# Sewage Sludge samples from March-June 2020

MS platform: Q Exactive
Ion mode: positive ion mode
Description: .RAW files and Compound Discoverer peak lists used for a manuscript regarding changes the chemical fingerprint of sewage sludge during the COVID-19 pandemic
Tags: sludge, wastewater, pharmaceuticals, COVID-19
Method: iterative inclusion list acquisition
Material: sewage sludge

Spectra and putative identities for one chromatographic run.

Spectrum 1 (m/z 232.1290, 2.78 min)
'232.1291' '130' precursor; '215.1023' '435'; '198.0760' '757'; '186.1236' '152' C8H16N3O2+ loss of CH2O2; '173.0922' '440' C7H13N2O3+ loss of C2H5NO; '170.8492' '46'; '169.0971' '93' C8H13N2O2+ loss of CH5NO2; '155.0820' '48' C7H11N2O2+ loss of C2H7NO2; '152.0705' '1000' C8H10NO2+ loss of CH8N2O2; '141.1019' '66' C7H13N2O+ loss of C2H5NO3; '136.1415' '38'; '129.1023' '43' C6H13N2O+; '127.0868' '418' C6H11N2O+; '118.0867' '108' C5H12NO2+; '110.0240' '104' C5H4NO2+; '98.0243' '65' C4H4NO2+; '87.0559' '439' C3H7N2O+; '82.0660' '45' C5H8N+; '72.0816' '208' C4H10N+
Best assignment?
Likely formula C9H17N3O4 ([M+H]+, ion C9H18N3O4+). Likely class: Carboxylic acids and derivatives.
Possible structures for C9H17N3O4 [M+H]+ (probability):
  Asn-Val, CC(C)C(NC(=O)C(N)CC(N)=O)C(=O)O, p=0.32
  not listed, p=0.68

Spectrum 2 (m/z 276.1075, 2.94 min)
'276.1075' '76' precursor; '186.0759' '120' C8H12NO4+ loss of C3H6O3; '168.0655' '153' C8H10NO3+; '144.0655' '273' C6H10NO3+; '138.0549' '1000' C7H8NO2+; '127.0392' '29'; '126.0551' '287' C6H8NO2+; '109.0287' '31'; '98.0606' '88' C5H8NO+; '97.0288' '26'; '96.0449' '96' C5H6NO+; '84.0451' '127' C4H6NO+; '81.0340' '20'
What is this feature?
The ion is C11H18NO7+. Likely class: Organooxygen compounds.

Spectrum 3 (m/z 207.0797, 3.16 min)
'207.0810' '64' precursor; '161.0746' '126' C6H13N2OS+ loss of CH2O2; '159.0765' '333' C6H11N2O3+ loss of CH4S; '150.0584' '1000' C5H12NO2S+ (*NC(CCSC)C(=O)O); '144.1154' '39'; '133.0318' '365' C5H9O2S+ (*C(CCSC)C(=O)O); '113.0713' '550' C5H9N2O+ loss of C2H6O2S; '104.0535' '313' C4H10NS+; '61.0117' '54' C2H5S+; '56.0504' '149' C3H6N+
Identity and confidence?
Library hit: Glycyl-dl-methionine; C7H14N2O3S; [M+H]+; CSCCC(NC(=O)CN)C(=O)O. Compound class: Organic acids and derivatives / Carboxylic acids and derivatives.

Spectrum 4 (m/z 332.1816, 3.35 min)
'234.7720' '55'; '199.1447' '168' C10H19N2O2+; '171.1494' '295' C9H19N2O+; '123.1311' '48'; '78.9086' '54'; '72.0816' '1000' C4H10N+; '68.0212' '53'; '68.0054' '59'
Annotation?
Likely formula C14H25N3O6 ([M+H]+, ion C14H26N3O6+). Likely class: Polypeptides.
Possible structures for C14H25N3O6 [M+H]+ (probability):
  Val-Val-Asp, CC(C)C(N)C(=O)NC(C(=O)NC(CC(=O)O)C(=O)O)C(C)C, p=0.48
  not listed, p=0.52

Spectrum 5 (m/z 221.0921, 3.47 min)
'221.0929' '205' precursor; '204.0651' '84'; '203.0816' '353' C11H11N2O2+ loss of H2O; '175.0865' '1000' C10H11N2O+ loss of CH2O2; '158.0599' '505' C10H8NO+ loss of CH5NO2; '157.0761' '357' C10H9N2+ loss of CH2O2 + H2O; '132.0449' '171' C8H6NO+ loss of C3H7NO2; '130.0652' '362' C9H8N+ loss of C2H5NO3
What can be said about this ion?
Likely formula C11H12N2O3 ([M+H]+, ion C11H13N2O3+). Likely class: Indoles and derivatives.
Possible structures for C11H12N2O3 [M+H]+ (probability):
  Oxindolylalanine, NC(CC1C(=O)Nc2ccccc21)C(=O)O, p=0.57
  O=C(O)C1CC2c3ccccc3NOC2N1, p=0.04
  2-(3-amino-2-oxo-3,4-dihydro-1H-quinolin-4-yl)acetic acid, NC1C(=O)Nc2ccccc2C1CC(=O)O, p=0.04
  O=C(O)C1CC2(O)c3ccccc3NC2N1, p=0.03
  not listed, p=0.32

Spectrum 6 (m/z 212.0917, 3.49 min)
'212.0915' '771' precursor; '194.0809' '791' C10H12NO3+ loss of H2O; '176.0707' '33'; '166.0862' '476' C9H12NO2+ loss of CH2O2; '150.0915' '35'; '148.0756' '1000' C9H10NO+ loss of CH2O2 + H2O; '138.0913' '55' C8H12NO+ loss of C2H2O3; '122.0965' '145' C8H12N+ loss of C2H2O4; '120.0810' '292' C8H10N+ loss of C2H4O4; '106.0655' '54' C7H8N+; '94.0656' '53' C6H8N+; '93.0705' '105' C7H9+; '79.0548' '32'
Best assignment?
Likely formula C10H13NO4 ([M+H]+, ion C10H14NO4+).

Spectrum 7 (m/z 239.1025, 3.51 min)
'239.1028' '105' precursor; '233.9219' '48'; '195.1611' '39'; '193.0974' '328' C10H13N2O2+ loss of CH2O2; '182.0811' '481' C9H12NO3+ loss of C2H3NO; '165.0547' '401' C9H9O3+ (*C(Cc1ccc(O)cc1)C(=O)O); '147.0442' '52' C9H7O2+ loss of C2H8N2O2; '136.0758' '1000' C8H10NO+ tyrosine immonium; '123.0445' '104' C7H7O2+; '119.0492' '84' C8H7O+; '117.8989' '34'; '98.9818' '38'; '78.0197' '34'; '68.0264' '34'; '64.9656' '35'
Which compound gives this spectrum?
C11H14N2O4, seen as [M+H]+. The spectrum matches Gly-Tyr, NCC(O)=NC(Cc1ccc(O)cc1)C(=O)O (MSI level 2). Compound class: Carboxylic acids and derivatives.

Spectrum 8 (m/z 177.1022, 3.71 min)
'177.1022' '179' precursor; '160.0756' '1000' C10H10NO+ loss of NH3; '132.0808' '106' C9H10N+ loss of CH3NO; '131.1436' '31'
Identity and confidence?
Likely formula C10H12N2O ([M+H]+, ion C10H13N2O+).
Possible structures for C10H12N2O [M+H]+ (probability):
  4-Hydroxytryptamine, NCCc1c[nH]c2cccc(O)c12, p=0.26
  not listed, p=0.74

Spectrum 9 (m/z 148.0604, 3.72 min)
'148.0603' '91' precursor; '131.0891' '28'; '130.0500' '296' C5H8NO3+ loss of H2O; '130.0291' '119'; '102.0555' '319' C4H8NO2+ loss of CH2O2; '96.0987' '30'; '88.0763' '47'; '84.0451' '1000' C4H6NO+ loss of CH2O2 + H2O; '62.9072' '25'
What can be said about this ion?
The ion is C5H10NO4+. Likely class: Carboxylic acids and derivatives.

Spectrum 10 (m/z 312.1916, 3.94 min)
'312.1916' '149' precursor; '218.1413' '55'; '213.1236' '823' C10H17N2O3+ (*N1CCCC1C(=O)N1CCCC1C(=O)O); '197.1291' '236' C10H17N2O2+ (*C(=O)C1CCCN1C(=O)C(N)C(C)C); '169.1338' '332' C9H17N2O+ (*C1CCCN1C(=O)C(N)C(C)C); '116.0711' '210' C5H10NO2+ (*N1CCCC1C(=O)O); '75.8810' '47'; '74.0219' '49'; '72.0816' '236' C4H10N+ valine immonium; '70.0660' '1000' C4H8N+ pyrrolinium (proline/pyrrolidine immonium); '68.0171' '42'; '55.9987' '52'
Annotation?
Putatively Val-pro-pro (C15H25N3O4, [M+H]+): CC(C)C(N)C(=O)N1CCCC1C(=O)N1CCCC1C(=O)O. (Organic Polymers / Polypeptides)

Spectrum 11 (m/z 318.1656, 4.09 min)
'314.9435' '38'; '197.1286' '78' C10H17N2O2+; '185.1648' '38'; '185.1287' '98' C9H17N2O2+; '171.1126' '72' C8H15N2O2+; '157.1338' '178' C8H17N2O+; '148.0604' '126' C5H10NO4+; '143.1179' '230' C7H15N2O+; '130.0499' '52' C5H8NO3+; '102.0554' '53' C4H8NO2+; '86.0970' '1000' C5H12N+; '84.9916' '30'; '84.0450' '60' C4H6NO+; '75.0559' '38'; '72.0818' '47' C4H10N+; '71.0812' '28'; '69.0708' '31'; '57.0062' '30'
Best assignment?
Likely formula C13H23N3O6 ([M+H]+, ion C13H24N3O6+).

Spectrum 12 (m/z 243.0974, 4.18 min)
'197.1283' '216'; '168.9526' '47'; '132.1021' '93'; '129.0657' '74'; '127.0504' '1000' C5H7N2O2+; '117.0549' '161' C5H9O3+; '99.0447' '96' C5H7O2+; '86.0970' '240'; '84.0451' '162' C4H6NO+; '83.0610' '55'; '73.0292' '51' C3H5O2+; '71.0501' '53' C4H7O+; '69.0345' '56' C4H5O+; '50.9768' '34'
What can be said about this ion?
C10H14N2O5, [M+H]+: Thymidine or an isomer (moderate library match). Cc1cn(C2CC(O)C(CO)O2)c(=O)[nH]c1=O. (Nucleosides, nucleotides, and analogues / Pyrimidine nucleosides)

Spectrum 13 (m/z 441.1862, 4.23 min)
'276.1077' '415'; '186.0760' '248' C8H12NO4+; '168.0656' '263' C8H10NO3+; '166.0862' '210' C9H12NO2+; '144.0656' '196' C6H10NO3+; '138.0549' '1000' C7H8NO2+; '126.0552' '152' C6H8NO2+; '120.0809' '449' C8H10N+; '109.0286' '26'; '98.0605' '57' C5H8NO+; '96.0449' '33'; '84.0453' '23'
Best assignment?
Likely formula C20H28N2O9 ([M+H]+, ion C20H29N2O9+).

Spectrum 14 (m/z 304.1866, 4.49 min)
'215.1390' '157' C10H19N2O3+ loss of C3H7NO2; '201.1239' '80' C9H17N2O3+; '187.1438' '156' C9H19N2O2+; '185.1288' '74' C9H17N2O2+; '157.1335' '326' C8H17N2O+; '127.0504' '55' C5H7N2O2+; '122.8428' '55'; '86.0971' '1000' C5H12N+; '83.0397' '51'; '74.0606' '101' C3H8NO+; '59.0095' '48'
What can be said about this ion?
Likely formula C13H25N3O5 ([M+H]+, ion C13H26N3O5+). Likely class: Polypeptides.

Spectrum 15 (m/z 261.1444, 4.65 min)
'244.1369' '51'; '243.1545' '119'; '243.1339' '485' C11H19N2O4+ loss of H2O; '225.1226' '70'; '198.1313' '30'; '197.1284' '1000' C10H17N2O2+ loss of CH2O2 + H2O; '169.1332' '22'; '133.1056' '28'; '132.1020' '504' C6H14NO2+; '129.0659' '227' C5H9N2O2+; '102.0555' '175' C4H8NO2+; '87.1002' '26'; '86.0971' '805' C5H12N+; '85.0484' '37'; '84.0451' '754' C4H6NO+; '83.0611' '56' C4H7N2+; '69.0707' '59' C5H9+; '56.0504' '30'
What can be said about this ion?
Likely formula C11H20N2O5 ([M+H]+, ion C11H21N2O5+). Likely class: Carboxylic acids and derivatives.
Possible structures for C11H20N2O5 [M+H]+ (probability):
  glutamylisoleucine, CCC(C)C(NC(=O)C(N)CCC(=O)O)C(=O)O, p=0.43
  Glu-Leu, CC(C)CC(NC(=O)C(N)CCC(=O)O)C(=O)O, p=0.03
  gamma-Glu-Ile, CCC(C)C(NC(=O)CCC(N)C(=O)O)C(=O)O, p=0.03
  not listed, p=0.51

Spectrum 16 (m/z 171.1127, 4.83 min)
'153.1270' '51'; '143.1178' '311' C7H15N2O+ loss of CO; '135.1172' '53'; '107.0858' '30'; '106.8811' '43'; '96.0123' '26'; '93.0703' '50' C7H9+ loss of CH6N2O2; '89.0715' '304' C3H9N2O+ loss of C5H6O; '86.0970' '1000' C5H12N+ loss of C3H3NO2; '83.0862' '60' C6H11+ loss of C2H4N2O2; '72.0450' '206' C3H6NO+ loss of C5H9NO; '69.0705' '60' C5H9+; '52.9914' '27'
Best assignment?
The ion is C8H15N2O2+.
Possible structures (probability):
  Gly-Ile, CCC(C)C(NC(=O)CN)C(=O)O as [M+H-H2O]+, p=0.30
  CCC(C)C1NC(=O)CNC1=O as [M+H]+, p=0.07
  Gly-Leu, CC(C)CC(NC(=O)CN)C(=O)O as [M+H-H2O]+, p=0.03
  not listed, p=0.60

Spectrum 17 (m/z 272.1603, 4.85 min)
'226.1952' '59'; '181.1505' '70'; '129.1026' '450' C6H13N2O+; '116.0708' '1000' C5H10NO2+; '91.9137' '60'; '79.8830' '54'; '72.0816' '192' C4H10N+; '70.0659' '244' C4H8N+
What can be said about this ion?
Likely formula C12H21N3O4 ([M+H]+, ion C12H22N3O4+).
Possible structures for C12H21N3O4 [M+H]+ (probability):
  Val-Gly-Pro, CC(C)C(N)C(=O)NCC(=O)N1CCCC1C(=O)O, p=0.08
  Gly-Val-Pro, CC(C)C(NC(=O)CN)C(=O)N1CCCC1C(=O)O, p=0.08
  not listed, p=0.84

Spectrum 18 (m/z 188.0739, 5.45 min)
'188.0738' '163' precursor; '170.0634' '1000' C8H12NOS+ loss of H2O; '152.0535' '27'; '140.0528' '129' C7H10NS+ loss of CH4O2; '139.0448' '42'; '107.0739' '22'; '92.0098' '21'
Annotation?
Likely formula C8H13NO2S ([M+H]+, ion C8H14NO2S+). Likely class: Azoles.

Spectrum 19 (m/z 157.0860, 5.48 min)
'157.0866' '150' precursor; '151.9601' '58'; '144.9661' '146'; '139.0755' '210' C8H11O2+ loss of H2O; '139.0389' '464'; '133.9503' '47'; '129.1027' '40'; '126.9554' '65'; '123.9661' '41'; '111.0811' '165' C7H11O+ loss of CH2O2; '111.0442' '45' C6H7O2+ loss of C2H6O; '97.0653' '1000' C6H9O+ loss of C2H4O2; '96.8637' '28'; '83.0498' '70' C5H7O+ loss of C3H6O2; '79.0547' '34'; '72.0816' '82'; '69.0342' '31'; '65.0396' '29'; '55.0552' '48' C4H7+; '55.0188' '135' C3H3O+; '53.9400' '102'
Annotation?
The ion is C8H13O3+.
Possible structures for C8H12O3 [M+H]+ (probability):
  acetyl (E)-hex-3-enoate, CCC=CCC(=O)OC(C)=O, p=0.05
  [(E)-4-hydroxybut-2-enyl] cyclopropanecarboxylate, O=C(OCC=CCO)C1CC1, p=0.04
  CC=CC(=O)OCC=CCO (in silico), p=0.04
  not listed, p=0.87

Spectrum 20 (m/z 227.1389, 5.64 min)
'227.1394' '566' precursor; '181.1337' '1000' C10H17N2O+ loss of CH2O2; '163.1226' '61' C10H15N2+ loss of CH2O2 + H2O; '153.1390' '138' C9H17N2+ loss of C2H2O3; '128.0710' '55' C6H10NO2+ loss of C5H9NO; '82.0659' '255' C5H8N+; '74.0225' '36'
What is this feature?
Likely formula C11H18N2O3 ([M+H]+, ion C11H19N2O3+). Likely class: Carboxylic acids and derivatives.
Possible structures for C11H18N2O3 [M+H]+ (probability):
  CC(C)C(NC(=O)C1CCCC=N1)C(=O)O (in silico), p=0.18
  not listed, p=0.82

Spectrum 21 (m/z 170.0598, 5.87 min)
'170.0599' '1000' precursor; '142.0657' '154' C10H8N+ loss of CO; '115.0545' '84' C9H7+ loss of C2HNO
What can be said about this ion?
The ion is C11H8NO+.
Possible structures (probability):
  3-amino-2-naphthoic acid, Nc1cc2ccccc2cc1C(=O)O as [M+H-H2O]+, p=0.13
  Indoleacrylic acid, O=C(O)C=Cc1c[nH]c2ccccc12 as [M+H-H2O]+, p=0.04
  pyrrolo[1,2-a]indol-4-one, O=C1c2ccccc2-n2cccc21 as [M+H]+, p=0.04
  2H-indeno[1,2-c]pyrrol-4-one, O=C1c2ccccc2-c2c[nH]cc21 as [M+H]+, p=0.03
  1H-indeno[1,2-b]pyrrol-4-one, O=C1c2ccccc2-c2[nH]ccc21 as [M+H]+, p=0.03
  not listed, p=0.73

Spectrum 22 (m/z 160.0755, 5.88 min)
'160.0758' '433' precursor; '147.9638' '30'; '143.0691' '25'; '133.0846' '77'; '132.0808' '355' C9H10N+ loss of CO; '131.0736' '35'; '130.0651' '22'; '118.0654' '1000' C8H8N+ loss of C2H2O; '117.0577' '49'; '55.9353' '32'
What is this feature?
Likely formula C10H9NO ([M+H]+, ion C10H10NO+). Likely class: Indoles and derivatives.
Possible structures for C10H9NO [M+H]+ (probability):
  Indole-3-acetaldehyde, O=CCc1c[nH]c2ccccc12, p=0.17
  not listed, p=0.83

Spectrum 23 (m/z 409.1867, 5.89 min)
'242.7909' '31'; '205.0968' '341'; '188.0705' '1000' C11H10NO2+; '159.0907' '70'; '146.0599' '316' C9H8NO+; '144.0806' '59' C10H10N+; '111.0867' '34'; '108.9993' '27'
Identity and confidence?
The ion is C22H25N4O4+. Likely class: Indoles and derivatives.
Possible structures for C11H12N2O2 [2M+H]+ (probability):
  Tryptophan, NC(Cc1c[nH]c2ccccc12)C(=O)O, p=0.30
  not listed, p=0.70

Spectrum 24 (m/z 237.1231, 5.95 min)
'237.1234' '70' precursor; '220.0613' '42'; '191.1178' '67' C11H15N2O+ loss of CH2O2; '191.0822' '80' C10H11N2O2+ loss of C2H6O; '174.0556' '73' C10H8NO2+ loss of C2H9NO; '166.0861' '1000' C9H12NO2+ loss of C3H5NO; '150.0552' '43' C8H8NO2+ loss of C4H9NO; '148.0392' '67' C8H6NO2+ loss of C4H11NO; '146.0600' '415' C9H8NO+ loss of C3H9NO2; '136.0754' '48' C8H10NO+; '120.0810' '991' C8H10N+; '86.0970' '35'; '76.0271' '30'
Annotation?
Likely formula C12H16N2O3 ([M+H]+, ion C12H17N2O3+). Likely class: Carboxylic acids and derivatives.
Possible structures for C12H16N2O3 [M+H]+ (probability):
  Ala-phe, CC(N)C(=O)NC(Cc1ccccc1)C(=O)O, p=0.30
  not listed, p=0.70

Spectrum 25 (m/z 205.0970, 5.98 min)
'205.0971' '20' precursor; '188.0705' '1000' C11H10NO2+ loss of NH3; '170.0600' '40' C11H8NO+ loss of H2O + NH3; '159.0916' '88' C10H11N2+ loss of CH2O2; '146.0600' '618' C9H8NO+ loss of C2H5NO; '144.0807' '121' C10H10N+ loss of CH3NO2; '132.0808' '45' C9H10N+ loss of C2H3NO2; '118.0653' '83' C8H8N+ loss of C3H5NO2
What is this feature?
Tryptophan, C11H12N2O2, [M+H]+, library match (level 2). SMILES NC(Cc1c[nH]c2ccccc12)C(=O)O Could also be O=C(O)CNCc1c[nH]c2ccccc12. Belongs to Organoheterocyclic compounds > Indoles and derivatives.
